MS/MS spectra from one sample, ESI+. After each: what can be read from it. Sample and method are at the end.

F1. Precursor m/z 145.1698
strong (>30%): 100.112 [C6H14N+ loss of C2H7N] 121.966
medium (5-30%): 72.081 [C4H10N+ loss of C4H11N] 84.960 101.116 103.956 109.101 123.964 145.170 [C8H21N2+ (precursor)]
weak (<5%): 58.066 62.930 64.928 67.055 100.076 105.954 128.143
What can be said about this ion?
Ion C8H21N2+, likely [M+H]+ of C8H20N2; structure open. tR 208 s.
Chance of each structure for C8H20N2 [M+H]+: 27% N,N'-diethylbutane-1,4-diamine, CCNCCCCNCC | 73% not listed

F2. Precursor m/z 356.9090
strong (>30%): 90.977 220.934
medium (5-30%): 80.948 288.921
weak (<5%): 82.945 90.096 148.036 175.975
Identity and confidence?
Not annotated. tR 211 s.

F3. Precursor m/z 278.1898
strong (>30%): 91.055 [C7H7+] 233.132 [C18H17+ loss of C2H7N] 278.190 [C20H24N+ (precursor)]
medium (5-30%): 84.081 [C5H10N+] 105.070 [C8H9+] 117.070 [C9H9+] 155.085 [C12H11+] 191.085 [C15H11+ loss of C5H13N] 218.109 [C17H14+•] 234.135
weak (<5%): 58.066 [C3H8N+] 92.058 106.073 118.073 129.070 [C10H9+] 178.077 179.086 [C14H11+ loss of C6H13N] 205.101 [C16H13+ loss of C4H11N]
What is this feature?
Ion formula C20H24N+; adduct and structure open. tR 230 s.

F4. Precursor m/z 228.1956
strong (>30%): 81.070 [C6H9+] 83.086 [C6H11+] 95.086 [C7H11+] 97.102 [C7H13+] 109.101 [C8H13+] 175.148 [C13H19+ loss of 2 H2O + NH3] 193.159 [C13H21O+ loss of H2O + NH3]
medium (5-30%): 55.055 [C4H7+] 67.055 [C5H7+] 69.071 [C5H9+] 93.070 [C7H9+] 97.065 [C6H9O+] 119.086 [C9H11+] 133.101 [C10H13+ loss of C3H13NO2] 151.148 [C11H19+ loss of C2H7NO2] 176.151 211.169 [C13H23O2+ loss of NH3] 228.195 [C13H26NO2+ (precursor)]
What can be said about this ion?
Ion formula C13H26NO2+; adduct and structure open. tR 239 s.

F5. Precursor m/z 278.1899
strong (>30%): 91.055 [C7H7+] 219.057 233.132 [C18H17+ loss of C2H7N] 278.190 [C20H24N+ (precursor)]
medium (5-30%): 80.948 84.081 [C5H10N+] 90.977 105.070 [C8H9+] 117.070 [C9H9+] 155.085 [C12H11+] 191.085 [C15H11+ loss of C5H13N] 205.101 [C16H13+ loss of C4H11N] 218.109 [C17H14+•] 234.136
weak (<5%): 58.066 [C3H8N+] 92.058 106.074 220.060
Which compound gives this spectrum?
Ion formula C20H24N+; adduct and structure open. tR 252 s.

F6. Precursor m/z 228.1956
strong (>30%): 67.055 [C5H7+] 81.070 [C6H9+] 83.086 [C6H11+] 95.086 [C7H11+] 109.101 [C8H13+] 175.148 [C13H19+ loss of 2 H2O + NH3]
medium (5-30%): 55.055 [C4H7+] 57.071 [C4H9+] 69.070 [C5H9+] 90.977 97.102 [C7H13+] 119.086 [C9H11+] 123.117 [C9H15+] 133.101 [C10H13+ loss of C3H13NO2] 137.096 176.151 193.158 [C13H21O+ loss of H2O + NH3] 228.196 [C13H26NO2+ (precursor)]
Identity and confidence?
Ion formula C13H26NO2+; adduct and structure open. tR 261 s.

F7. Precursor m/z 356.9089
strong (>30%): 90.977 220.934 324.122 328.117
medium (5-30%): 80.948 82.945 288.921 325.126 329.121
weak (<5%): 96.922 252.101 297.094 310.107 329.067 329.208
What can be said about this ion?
Unknown. tR 265 s.

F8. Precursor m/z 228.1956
strong (>30%): 81.070 [C6H9+] 83.086 [C6H11+] 95.086 [C7H11+] 97.102 [C7H13+] 109.101 [C8H13+] 175.148 [C13H19+ loss of 2 H2O + NH3]
medium (5-30%): 55.055 [C4H7+] 67.055 [C5H7+] 69.070 [C5H9+] 85.065 [C5H9O+] 90.977 91.980 119.086 [C9H11+] 133.101 [C10H13+ loss of C3H13NO2] 147.117 [C11H15+ loss of C2H11NO2] 151.148 [C11H19+ loss of C2H7NO2] 193.159 [C13H21O+ loss of H2O + NH3] 228.196 [C13H26NO2+ (precursor)]
What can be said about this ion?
Ion formula C13H26NO2+; adduct and structure open. tR 271 s.

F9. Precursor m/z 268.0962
strong (>30%): 268.096 [C16H14NO3+ (precursor)]
medium (5-30%): 212.107 [C14H14NO+ loss of C2O2]
weak (<5%): 184.112 [C13H14N+ loss of C3O3] 213.110 240.102 [C15H14NO2+ loss of CO]
Which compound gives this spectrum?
Ion formula C16H14NO3+; adduct and structure open. tR 277 s.
Chance of each structure for C16H15NO4 [M+H-H2O]+: 30% Coumarin 343, O=C(O)c1cc2cc3c4c(c2oc1=O)CCCN4CCC3 | 70% not listed

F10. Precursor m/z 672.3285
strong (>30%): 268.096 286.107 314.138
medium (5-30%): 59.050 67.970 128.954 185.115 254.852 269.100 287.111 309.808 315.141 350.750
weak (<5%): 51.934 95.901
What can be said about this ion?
No annotation. tR 279 s.

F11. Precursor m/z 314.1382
strong (>30%): 268.096 [C16H14NO3+ loss of C2H6O] 286.107 [C16H16NO4+ loss of C2H4]
medium (5-30%): 269.100 287.110
Which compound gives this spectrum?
Coumarin 314, CCOC(=O)c1cc2cc3c4c(c2oc1=O)CCCN4CCC3; C18H19NO4, [M+H]+. No standard was run. tR 288 s.
Chance of each structure for C18H19NO4 [M+H]+: 95% Coumarin 314, CCOC(=O)c1cc2cc3c4c(c2oc1=O)CCCN4CCC3 | 5% not listed

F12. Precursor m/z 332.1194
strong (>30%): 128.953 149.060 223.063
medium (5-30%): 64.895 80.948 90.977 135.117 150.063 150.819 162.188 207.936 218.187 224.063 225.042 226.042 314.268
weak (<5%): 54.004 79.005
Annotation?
Not annotated. tR 303 s.

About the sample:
Instrument: Q Exactive
Sample metadata: run type: pooled QC
Study: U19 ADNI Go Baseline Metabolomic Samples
